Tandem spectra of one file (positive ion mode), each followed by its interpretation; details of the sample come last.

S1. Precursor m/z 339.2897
81.0702 = 330 [C6H9+] | 83.0858 = 284 [C6H11+] |
93.0700 = 132 [C7H9+] | 95.0857 = 598 [C7H11+] |
97.1013 = 180 [C7H13+] | 107.0857 = 284 [C8H11+] |
109.1013 = 999 [C8H13+] | 111.0807 = 160 [C7H11O+] |
111.1169 = 149 [C8H15+] | 121.1013 = 324 [C9H13+] |
123.1170 = 387 [C9H15+] | 135.1170 = 279 [C10H15+] |
137.0965 = 226 [C9H13O+] | 137.1324 = 179 [C10H17+] |
139.1119 = 139 [C9H15O+] | 149.1326 = 290 [C11H17+] |
151.1482 = 354 [C11H19+] | 161.1324 = 134 [C12H17+] |
163.1483 = 203 [C12H19+] | 191.1800 = 133 [C14H23+] |
303.2680 = 174 [C21H35O+] | 321.2796 = 611 [C21H37O2+]
Annotation: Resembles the [M+H]+ spectrum of FA 20:2 (m/z 309.2788); the precursor differs by +CH2O. That gives C21H38O3 ([M+H]+). Treat the relationship as a lead only. Observed at 648 s.

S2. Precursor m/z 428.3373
85.1013 = 303 [C6H13+] | 89.0598 = 523 |
93.0699 = 98 [C7H9+] | 95.0856 = 47 [C7H11+] |
109.1013 = 55 [C8H13+] | 121.0649 = 767 [C8H9O+] |
133.0860 = 241 | 147.0803 = 53 [C10H11O+] |
165.0912 = 470 [C10H13O2+] | 177.1124 = 61 |
183.1016 = 41 [C10H15O3+] | 201.1486 = 156 [C11H21O3+] |
209.1175 = 124 [C12H17O3+] | 261.2212 = 43 |
271.1542 = 999 [C14H23O5+] | 325.3297 = 91 |
411.3113 = 68 [C24H43O5+]
Annotation: C24H46NO5+; most likely C24H42O5 as [M+NH4]+. No structure assigned. Estimated probability 0.96. Observed at 653 s.

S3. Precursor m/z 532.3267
85.0285 = 245 [C4H5O2+] | 105.0335 = 307 [C7H5O+] |
163.0754 = 999 [C10H11O2+] | 175.1118 = 83 [C12H15O+] |
221.1174 = 231 [C13H17O3+] | 335.2219 = 472 [C20H31O4+]
Annotation: Ion formula C30H46NO7+; adduct and structure open. Estimated probability 0.98. Observed at 657 s.

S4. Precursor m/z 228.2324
81.0701 = 236 [C6H9+] | 83.0857 = 206 [C6H11+] |
85.0649 = 41 [C5H9O+] | 93.0700 = 67 [C7H9+] |
95.0856 = 538 [C7H11+] | 97.0646 = 60 [C6H9O+] |
97.1012 = 134 [C7H13+] | 105.0700 = 42 |
109.1013 = 356 [C8H13+] | 111.0807 = 50 [C7H11O+] |
119.0856 = 96 | 121.1014 = 35 [C9H13+] |
123.1170 = 38 [C9H15+] | 133.1012 = 131 |
147.1170 = 61 | 149.1323 = 46 |
151.1119 = 36 | 151.1482 = 66 [C11H19+] |
175.1482 = 410 | 193.1588 = 153 |
211.1697 = 38 | 228.2325 = 999 [precursor]
Annotation: Ion formula C14H30NO+; adduct and structure open. Estimated probability 0.97. Observed at 659 s.

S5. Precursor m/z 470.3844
81.0701 = 113 [C6H9+] | 83.0858 = 77 [C6H11+] |
89.0600 = 45 | 93.0700 = 50 [C7H9+] |
95.0855 = 171 [C7H11+] | 97.1014 = 61 [C7H13+] |
109.1013 = 591 [C8H13+] | 111.0805 = 54 [C7H11O+] |
119.0856 = 85 [C9H11+] | 121.1012 = 55 [C9H13+] |
123.1170 = 53 [C9H15+] | 137.0963 = 65 [C9H13O+] |
147.1171 = 52 [C11H15+] | 155.1067 = 315 [C9H15O2+] |
161.1325 = 45 [C12H17+] | 165.1274 = 54 [C11H17O+] |
172.1333 = 999 [C9H18NO2+] | 173.1173 = 841 [C9H17O3+] |
183.1380 = 57 [C11H19O2+] | 189.1646 = 42 [C14H21+] |
228.1965 = 52 [C13H26NO2+] | 281.2480 = 82 [C18H33O2+]
Annotation: Ion formula C27H52NO5+; adduct and structure open. Estimated probability 0.94. Observed at 660 s.

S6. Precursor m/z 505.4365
79.0547 = 44 [C6H7+] | 81.0701 = 71 [C6H9+] |
93.0699 = 58 [C7H9+] | 95.0855 = 163 [C7H11+] |
107.0856 = 52 [C8H11+] | 109.1014 = 54 [C8H13+] |
121.1015 = 63 [C9H13+] | 135.0807 = 63 [C9H11O+] |
163.1121 = 52 [C11H15O+] | 163.1484 = 47 [C12H19+] |
175.1486 = 50 [C13H19+] | 177.1276 = 91 [C12H17O+] |
178.1310 = 51 | 210.1854 = 999 [C13H24NO+] |
212.2011 = 85 [C13H26NO+] | 227.2121 = 245 [C13H27N2O+] |
452.3917 = 47 | 470.3998 = 146 [C31H52NO2+] |
487.4264 = 58 [C31H55N2O2+]
Annotation: Ion formula probably C31H57N2O3+. Estimated probability 0.84. Observed at 666 s.

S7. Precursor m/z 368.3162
95.0855 = 59 [C7H11+] | 109.1012 = 113 [C8H13+] |
154.1227 = 614 [C9H16NO+] | 186.1489 = 999 [C10H20NO2+]
Annotation: C22H42NO3+; most likely C22H41NO3 as [M+H]+. No structure assigned. Estimated probability 0.98. Observed at 667 s.

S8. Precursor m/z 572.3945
81.0700 = 60 [C6H9+] | 85.0285 = 777 [C4H5O2+] |
95.0857 = 51 [C7H11+] | 109.1012 = 59 [C8H13+] |
121.1011 = 41 [C9H13+] | 133.1015 = 44 [C10H13+] |
161.0963 = 59 [C11H13O+] | 175.1116 = 146 [C12H15O+] |
203.1070 = 90 [C13H15O2+] | 205.1224 = 54 [C13H17O2+] |
219.1743 = 113 [C15H23O+] | 221.1174 = 999 [C13H17O3+] |
261.1859 = 73 [C17H25O2+] | 277.1806 = 370 [C17H25O3+] |
277.2157 = 59 [C18H29O2+] | 294.2078 = 52 |
317.0536 = 90 | 351.2532 = 65 [C21H35O4+] |
369.2666 = 103 [C24H35NO2+•]
Annotation: Ion formula C34H54NO6+; adduct and structure open. Estimated probability 0.92. Observed at 674 s.
Candidates for C34H50O6 [M+NH4]+, with the chance of each: CC(C)(C)c1cc(CCC(=O)OOC(=O)CCc2cc(C(C)(C)C)c(O)c(C(C)(C)C)c2)cc(C(C)(C)C)c1O (0.18); something else (0.82)

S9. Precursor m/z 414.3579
75.0442 = 132 [C3H7O2+] | 81.0699 = 111 [C6H9+] |
83.0856 = 98 [C6H11+] | 95.0855 = 250 [C7H11+] |
97.0649 = 58 [C6H9O+] | 97.1012 = 89 [C7H13+] |
107.0855 = 57 [C8H11+] | 109.1012 = 217 [C8H13+] |
111.1168 = 49 [C8H15+] | 121.1008 = 64 [C9H13+] |
133.1012 = 75 [C10H13+] | 135.1171 = 61 [C10H15+] |
147.1170 = 49 [C11H15+] | 149.1326 = 48 [C11H17+] |
151.1480 = 55 [C11H19+] | 175.1483 = 330 [C13H19+] |
177.1641 = 53 [C13H21+] | 193.1589 = 188 [C13H21O+] |
210.1853 = 999 [C13H24NO+] | 211.1698 = 88 [C13H23O2+] |
212.2008 = 89 [C13H26NO+] | 228.1960 = 474 [C13H26NO2+]
Annotation: Ion formula probably C24H48NO4+. Estimated probability 0.85. Observed at 675 s.

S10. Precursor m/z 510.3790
85.0285 = 640 [C4H5O2+] | 111.1169 = 751 [C8H15+] |
161.0962 = 46 [C11H13O+] | 175.1118 = 151 [C12H15O+] |
193.1225 = 59 [C12H17O2+] | 199.1693 = 128 [C12H23O2+] |
203.1065 = 90 [C13H15O2+] | 221.1174 = 999 [C13H17O3+] |
239.1285 = 82 [C13H19O4+] | 277.1799 = 268 [C17H25O3+] |
295.1906 = 717 [C17H27O4+] | 405.3005 = 132 [C25H41O4+]
Annotation: Ion formula C29H52NO6+; adduct and structure open. Estimated probability 0.97. Observed at 676 s.

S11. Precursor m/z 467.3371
81.0701 = 44 [C6H9+] | 85.1013 = 85 [C6H13+] |
95.0856 = 74 [C7H11+] | 107.0856 = 55 [C8H11+] |
109.1014 = 67 [C8H13+] | 153.0913 = 63 [C9H13O2+] |
167.1068 = 46 [C10H15O2+] | 195.1016 = 763 [C11H15O3+] |
209.1537 = 999 [C13H21O2+] | 213.1127 = 115 [C11H17O4+] |
225.1120 = 172 [C12H17O4+] | 291.1590 = 52 |
353.2688 = 130 [C21H37O4+]
Annotation: Ion formula probably C27H47O6+. Another ion of the same compound would help confirm this. Estimated probability 0.54. Observed at 679 s.

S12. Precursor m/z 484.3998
81.0700 = 509 [C6H9+] | 83.0857 = 387 [C6H11+] |
95.0855 = 547 [C7H11+] | 97.1012 = 294 [C7H13+] |
109.1012 = 999 [C8H13+] | 111.1168 = 183 [C8H15+] |
119.0852 = 185 [C9H11+] | 121.1011 = 133 [C9H13+] |
123.1169 = 199 [C9H15+] | 133.1010 = 166 [C10H13+] |
147.1167 = 159 [C11H15+] | 155.1066 = 345 [C9H15O2+] |
155.1433 = 112 [C10H19O+] | 172.1333 = 870 [C9H18NO2+] |
173.1173 = 977 [C9H17O3+] | 175.1482 = 139 [C13H19+] |
245.2264 = 372 [C18H29+] | 263.2370 = 395 [C18H31O+] |
280.2631 = 191 [C18H34NO+] | 281.2484 = 156 [C18H33O2+] |
298.2749 = 493 [C18H36NO2+] | 299.2582 = 285 [C18H35O3+]
Annotation: Ion formula probably C28H54NO5+. Estimated probability 0.90. Observed at 689 s.

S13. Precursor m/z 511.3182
81.0700 = 88 [C6H9+] | 83.0493 = 657 [C5H7O+] |
91.8684 = 66 | 95.0854 = 74 [C7H11+] |
109.1013 = 63 [C8H13+] | 111.1169 = 165 [C8H15+] |
129.0696 = 93 [C10H9+] | 175.0153 = 269 [C6H8O4P+] |
193.1223 = 112 [C12H17O2+] | 194.1263 = 104 |
221.1171 = 362 [C13H17O3+] | 222.1207 = 323 |
227.0472 = 339 [C10H12O4P+] | 231.0787 = 74 [C10H16O4P+] |
239.1288 = 118 | 240.1316 = 99 |
257.0575 = 95 [C11H14O5P+] | 283.1094 = 319 [C14H20O4P+] |
313.1191 = 234 [C15H22O5P+] | 315.1359 = 123 [C15H24O5P+] |
399.1934 = 105 [C20H32O6P+] | 455.2558 = 999 [C24H40O6P+]
Annotation: Ion formula C28H48O6P+; adduct and structure open. Another ion of the same compound would help confirm this. Estimated probability 0.90. Observed at 690 s.

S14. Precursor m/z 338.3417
81.0700 = 271 [C6H9+] | 83.0857 = 497 [C6H11+] |
85.1012 = 98 [C6H13+] | 93.0700 = 135 [C7H9+] |
95.0856 = 372 [C7H11+] | 97.0653 = 176 [C6H9O+] |
97.1013 = 547 [C7H13+] | 100.0755 = 237 [C5H10NO+] |
109.1012 = 383 [C8H13+] | 111.0804 = 135 [C7H11O+] |
111.1170 = 308 [C8H15+] | 114.0915 = 179 [C6H12NO+] |
121.1010 = 250 [C9H13+] | 123.1167 = 179 [C9H15+] |
125.1324 = 110 [C9H17+] | 128.1071 = 151 [C7H14NO+] |
135.1168 = 235 [C10H15+] | 149.1326 = 206 [C11H17+] |
163.1480 = 92 [C12H19+] | 303.3049 = 362 [C22H39+] |
321.3159 = 363 [C22H41O+] | 338.3419 = 999 [precursor]
Annotation: FA 22:1 amide, C22H43NO, [M+H]+ (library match). Double-bond position and branching are not determined. Observed at 692 s.

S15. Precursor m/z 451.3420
85.1014 = 46 [C6H13+] | 111.0439 = 41 [C6H7O2+] |
153.0549 = 83 [C8H9O3+] | 181.0497 = 79 [C9H9O4+] |
191.1067 = 84 [C12H15O2+] | 209.1174 = 999 [C12H17O3+] |
237.1123 = 974 [C13H17O4+] | 293.1747 = 125 [C17H25O4+] |
395.2784 = 71 [C23H39O5+]
Annotation: Formula only (level 4): ion C27H47O5+; adduct uncertain. Observed at 693 s.

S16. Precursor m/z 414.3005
81.0702 = 92 [C6H9+] | 83.0859 = 69 [C6H11+] |
91.0544 = 54 [C7H7+] | 93.0699 = 42 [C7H9+] |
95.0856 = 160 [C7H11+] | 97.1011 = 89 [C7H13+] |
105.0336 = 999 [C7H5O+] | 109.1013 = 142 [C8H13+] |
119.0856 = 61 [C9H11+] | 133.1013 = 51 [C10H13+] |
147.1167 = 53 [C11H15+] | 151.1484 = 44 [C11H19+] |
175.1483 = 284 [C13H19+] | 187.1118 = 478 [C13H15O+] |
193.1589 = 178 [C13H21O+] | 211.1695 = 104 [C13H23O2+] |
228.1961 = 332 [C13H26NO2+]
Annotation: Ion formula C26H40NO3+; adduct and structure open. Estimated probability 0.99. Observed at 694 s.

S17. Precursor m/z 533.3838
81.0702 = 73 [C6H9+] | 83.0858 = 56 [C6H11+] |
85.0651 = 52 [C5H9O+] | 95.0858 = 54 [C7H11+] |
97.1012 = 43 [C7H13+] | 107.0493 = 211 [C7H7O+] |
109.1014 = 44 [C8H13+] | 113.0597 = 53 [C6H9O2+] |
133.0649 = 59 [C9H9O+] | 133.1012 = 46 [C10H13+] |
135.0805 = 999 [C9H11O+] | 147.0806 = 156 [C10H11O+] |
161.0962 = 61 [C11H13O+] | 165.0914 = 93 [C10H13O2+] |
175.1119 = 690 [C12H15O+] | 191.1071 = 44 [C12H15O2+] |
235.1330 = 355 [C14H19O3+] | 367.2850 = 58 [C22H39O4+]
Annotation: Ion formula probably C32H53O6+. Estimated probability 0.79. Observed at 695 s.

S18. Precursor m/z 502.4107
81.0701 = 393 [C6H9+] | 83.0857 = 334 [C6H11+] |
85.1014 = 115 [C6H13+] | 95.0856 = 404 [C7H11+] |
97.1013 = 398 [C7H13+] | 109.1012 = 623 [C8H13+] |
111.1169 = 244 [C8H15+] | 119.0856 = 138 [C9H11+] |
121.1013 = 140 [C9H13+] | 123.1168 = 188 [C9H15+] |
133.1012 = 140 [C10H13+] | 137.1327 = 115 [C10H17+] |
141.1275 = 190 [C9H17O+] | 155.1065 = 289 [C9H15O2+] |
155.1429 = 145 [C10H19O+] | 161.1326 = 126 [C12H17+] |
173.1173 = 707 [C9H17O3+] | 187.1329 = 251 [C10H19O3+] |
245.2268 = 340 [C18H29+] | 263.2371 = 492 [C18H31O+] |
281.2478 = 463 [C18H33O2+] | 299.2582 = 999 [C18H35O3+]
Annotation: C28H56NO6+; most likely C28H52O6 as [M+NH4]+. No structure assigned. Estimated probability 0.95. Observed at 699 s.

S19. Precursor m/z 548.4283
85.1013 = 101 [C6H13+] | 89.0598 = 582 |
97.1013 = 24 [C7H13+] | 133.0860 = 327 |
177.1121 = 110 | 250.1775 = 27 [C13H25NNaO2+] |
257.2478 = 68 [C16H33O2+] | 283.1752 = 107 |
301.2743 = 33 [C18H37O3+] | 451.3631 = 381 |
468.3903 = 46 | 548.4288 = 999 [precursor]
Annotation: C31H59NNaO5+; most likely C31H59NO5 as [M+Na]+. No structure assigned. Another ion of the same compound would help confirm this. Estimated probability 0.90. Observed at 706 s.

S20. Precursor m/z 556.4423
85.1013 = 171 [C6H13+] | 87.0443 = 58 [C4H7O2+] |
89.0599 = 999 [C4H9O2+] | 111.1174 = 41 [C8H15+] |
117.0913 = 57 [C6H13O2+] | 133.0860 = 555 [C6H13O3+] |
177.1127 = 154 [C8H17O4+] | 257.2474 = 64 [C16H33O2+] |
539.4176 = 89
Annotation: Ion formula C28H62NO9+; adduct and structure open. Estimated probability 1.00. Observed at 710 s.

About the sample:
Source given for the study: environmental samples
Instrument: Q Exactive
Material: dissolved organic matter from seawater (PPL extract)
Extract: solid phase extraction (PPL), methanol
Method: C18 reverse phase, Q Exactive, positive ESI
Title: Lab ETNP 2017 and 2018
MassIVE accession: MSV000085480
